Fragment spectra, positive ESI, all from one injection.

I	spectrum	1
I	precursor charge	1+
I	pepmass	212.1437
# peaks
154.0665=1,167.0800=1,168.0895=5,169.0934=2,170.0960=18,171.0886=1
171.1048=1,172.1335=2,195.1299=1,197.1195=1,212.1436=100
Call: Composition C15H18N+; not identified further. It comes off at 7.0 min.
Assigned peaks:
  170.0960 C12H12N+ (loss of C3H6)
  212.1436 C15H18N+ (precursor)
Structure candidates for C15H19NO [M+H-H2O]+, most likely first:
  pronethalol, CC(C)NCC(O)c1ccc2ccccc2c1 (0.30)
  other (0.70)

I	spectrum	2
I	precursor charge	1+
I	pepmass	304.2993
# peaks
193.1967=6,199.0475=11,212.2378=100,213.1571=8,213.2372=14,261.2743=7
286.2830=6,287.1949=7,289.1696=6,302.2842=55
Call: Composition C21H38N+; not identified further. Class: Benzene and substituted derivatives. It comes off at 6.5 min.
Assigned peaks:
  212.2378 C14H30N+ (loss of C7H8)

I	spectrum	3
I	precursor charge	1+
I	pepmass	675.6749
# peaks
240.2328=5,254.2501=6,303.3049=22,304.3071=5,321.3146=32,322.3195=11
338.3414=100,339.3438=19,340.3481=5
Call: Composition C44H87N2O2+; not identified further. Class: Fatty Acyls. It comes off at 9.3 min.
Assigned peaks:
  240.2328 C15H30NO+
  303.3049 C22H39+
  321.3146 C22H41O+
  338.3414 C22H44NO+

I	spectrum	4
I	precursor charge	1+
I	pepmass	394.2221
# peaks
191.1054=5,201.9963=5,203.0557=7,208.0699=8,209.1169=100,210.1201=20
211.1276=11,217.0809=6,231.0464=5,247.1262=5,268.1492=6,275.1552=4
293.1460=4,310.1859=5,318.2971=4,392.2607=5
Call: Composition C21H32NO6+; not identified further. It comes off at 4.2 min.
Assigned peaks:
  203.0557 C8H11O6+ (loss of C13H21N)
  209.1169 C12H17O3+ (loss of C9H15NO3)

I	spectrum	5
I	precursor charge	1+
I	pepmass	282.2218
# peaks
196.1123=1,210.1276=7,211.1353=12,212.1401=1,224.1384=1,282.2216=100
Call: Composition C20H28N+; not identified further. It comes off at 8.4 min.
Assigned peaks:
  196.1123 C14H14N+ (loss of C6H14)
  210.1276 C15H16N+ (loss of C5H12)
  211.1353 C15H17N+•
  282.2216 C20H28N+ (precursor)

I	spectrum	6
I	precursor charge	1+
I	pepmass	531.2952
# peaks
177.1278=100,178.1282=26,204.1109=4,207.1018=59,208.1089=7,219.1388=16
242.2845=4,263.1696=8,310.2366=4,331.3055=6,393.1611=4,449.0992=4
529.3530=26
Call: Composition C30H43O8+; not identified further. It comes off at 7.5 min.
Assigned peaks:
  177.1278 C12H17O+
  207.1018 C12H15O3+
  219.1388 C14H19O2+

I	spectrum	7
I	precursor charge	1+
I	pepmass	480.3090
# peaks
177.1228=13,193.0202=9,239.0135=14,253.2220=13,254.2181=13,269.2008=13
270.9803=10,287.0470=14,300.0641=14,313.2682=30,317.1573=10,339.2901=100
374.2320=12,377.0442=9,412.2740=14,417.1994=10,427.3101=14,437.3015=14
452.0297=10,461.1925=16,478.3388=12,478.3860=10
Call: Lipid: LPE 18:1 (C23H46NO7P, [M+H]+). Double-bond position and branching are not determined. It comes off at 6.6 min.
Assigned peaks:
  339.2901 C21H39O3+ (loss of C2H8NO4P)
  437.3015 C22H46O6P+ (loss of HNCO)

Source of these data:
MS platform: maXis
Run type: blank
Method: C18 reversed phase, ESI, maXis Q-TOF
Dataset: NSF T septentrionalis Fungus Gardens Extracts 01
